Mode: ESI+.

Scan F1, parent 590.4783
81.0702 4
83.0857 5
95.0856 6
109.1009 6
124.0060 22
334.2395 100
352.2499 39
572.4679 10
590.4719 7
Ion C33H68NO5S+, likely [M+H]+ of C33H67NO5S; structure open. Class: Fatty Acyls. Confidence 0.98. It comes off at 22.0 min.
Structure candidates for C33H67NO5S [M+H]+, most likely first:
- 2-(hexadecanoylamino)-3-hydroxyheptadecane-1-sulfonic acid, CCCCCCCCCCCCCCCC(=O)NC(CS(=O)(=O)O)C(O)CCCCCCCCCCCCCC: 13%
- CC(C)CCCCCCCCCCCCC(=O)NC(CS(=O)(=O)O)C(O)CCCCCCCCCCCC(C)C (in silico): 3%
- none of these: 84%
Peak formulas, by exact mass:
- 81.0702 C6H9+
- 83.0857 C6H11+
- 95.0856 C7H11+
- 109.1009 C8H13+
- 124.0060 C2H6NO3S+
- 334.2395 C17H36NO3S+
- 352.2499 C17H38NO4S+
- 572.4679 C33H66NO4S+ loss of H2O

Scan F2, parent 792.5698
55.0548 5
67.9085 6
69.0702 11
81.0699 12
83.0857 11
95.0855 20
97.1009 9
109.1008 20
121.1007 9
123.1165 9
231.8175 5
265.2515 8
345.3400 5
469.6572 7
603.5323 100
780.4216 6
phosphatidylglycerol (or its isomer BMP); PG 36:2; C42H79O10P; [M+NH4]+. It comes off at 22.0 min.
Peak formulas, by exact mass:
- 55.0548 C4H7+
- 69.0702 C5H9+
- 81.0699 C6H9+
- 83.0857 C6H11+
- 95.0855 C7H11+
- 97.1009 C7H13+
- 109.1008 C8H13+
- 121.1007 C9H13+
- 123.1165 C9H15+
- 265.2515 C18H33O+
- 603.5323 C39H71O4+

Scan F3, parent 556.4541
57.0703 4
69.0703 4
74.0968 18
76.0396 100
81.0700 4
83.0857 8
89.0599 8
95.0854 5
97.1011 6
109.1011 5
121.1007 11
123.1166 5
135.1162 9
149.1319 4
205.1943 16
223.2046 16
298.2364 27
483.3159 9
Best ion formula, uncertain: C32H62NO6+. Confidence 0.79. It comes off at 22.0 min.
Peak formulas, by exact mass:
- 57.0703 C4H9+
- 69.0703 C5H9+
- 74.0968 C4H12N+
- 76.0396 C2H6NO2+
- 81.0700 C6H9+
- 83.0857 C6H11+
- 95.0854 C7H11+
- 97.1011 C7H13+
- 109.1011 C8H13+
- 121.1007 C9H13+
- 123.1166 C9H15+
- 135.1162 C10H15+
- 149.1319 C11H17+
- 205.1943 C15H25+
- 223.2046 C15H27O+
- 298.2364 C17H32NO3+

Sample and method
Organism: Polaribacter dokdonensis
Instrument: Q Exactive Plus
Preparation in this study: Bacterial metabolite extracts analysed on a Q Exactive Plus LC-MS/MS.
Material: bacterial metabolite extract
Setting: Wadden Sea isolate
Study: microbeMASST submission MPI Bremen
Repository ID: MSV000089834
